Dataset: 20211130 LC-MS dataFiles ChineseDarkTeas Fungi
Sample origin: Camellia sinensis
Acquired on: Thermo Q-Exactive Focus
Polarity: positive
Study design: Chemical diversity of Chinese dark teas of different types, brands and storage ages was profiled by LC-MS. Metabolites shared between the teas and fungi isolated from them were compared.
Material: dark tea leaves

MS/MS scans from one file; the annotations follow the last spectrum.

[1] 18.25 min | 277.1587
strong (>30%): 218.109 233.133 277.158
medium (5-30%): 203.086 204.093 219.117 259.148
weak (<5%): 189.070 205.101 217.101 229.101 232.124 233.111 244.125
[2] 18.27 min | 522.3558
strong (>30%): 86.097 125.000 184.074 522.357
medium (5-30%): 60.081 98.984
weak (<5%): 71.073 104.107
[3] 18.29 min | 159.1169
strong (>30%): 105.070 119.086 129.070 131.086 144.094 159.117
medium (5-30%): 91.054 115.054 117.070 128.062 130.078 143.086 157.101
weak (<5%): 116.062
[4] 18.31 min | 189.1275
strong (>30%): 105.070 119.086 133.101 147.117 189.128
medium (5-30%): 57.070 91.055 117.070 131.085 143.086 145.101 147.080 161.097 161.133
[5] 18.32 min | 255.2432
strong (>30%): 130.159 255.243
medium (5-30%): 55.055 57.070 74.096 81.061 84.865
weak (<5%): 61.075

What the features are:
1 (277.1587): The ion is C20H21O+.
Peaks: 277.158 C20H21O+ precursor; 259.148 C20H19+; 233.133 C18H17+; 229.101 C18H13+; 219.117 C17H15+; 218.109 C17H14+•; 217.101 C17H13+; 205.101 C16H13+; 203.086 C16H11+
2 (522.3558): LPC 18:1, C26H52NO7P, [M+H]+; lysophosphatidylcholine by its class-specific fragments. Double-bond position and branching are not determined.
Peaks: 522.357 C26H53NO7P+ precursor; 184.074 C5H15NO4P+; 125.000 C2H6O4P+; 104.107 C5H14NO+; 98.984 H4O4P+; 86.097 C5H12N+; 60.081 C3H10N+
3 (159.1169): The ion is C12H15+. Confidence 1.00.
Peaks: 159.117 C12H15+ precursor; 144.094 C11H12+•; 143.086 C11H11+; 131.086 C10H11+; 129.070 C10H9+; 119.086 C9H11+; 117.070 C9H9+; 115.054 C9H7+; 105.070 C8H9+; 91.054 C7H7+
4 (189.1275): The ion is C13H17O+.
Peaks: 189.128 C13H17O+ precursor; 161.133 C12H17+; 161.097 C11H13O+; 147.117 C11H15+; 147.080 C10H11O+; 145.101 C11H13+; 143.086 C11H11+; 133.101 C10H13+; 131.085 C10H11+; 119.086 C9H11+; 117.070 C9H9+; 105.070 C8H9+; 91.055 C7H7+; 57.070 C4H9+
5 (255.2432): Ion C15H31N2O+, likely [M+H]+ of C15H30N2O; structure open. Confidence 0.98.
Candidates for C15H30N2O [M+H]+, with the chance of each: 0.07 1,1-dibutyl-3-cyclohexylurea, CCCCN(CCCC)C(=O)NC1CCCCC1; 0.05 3-cyclohexyl-1,1-bis(2-methylpropyl)urea, CC(C)CN(CC(C)C)C(=O)NC1CCCCC1; 0.88 something else
Peaks: 255.243 C15H31N2O+ precursor; 130.159 C8H20N+; 74.096 C4H12N+; 61.075 C2H9N2+; 57.070 C4H9+; 55.055 C4H7+
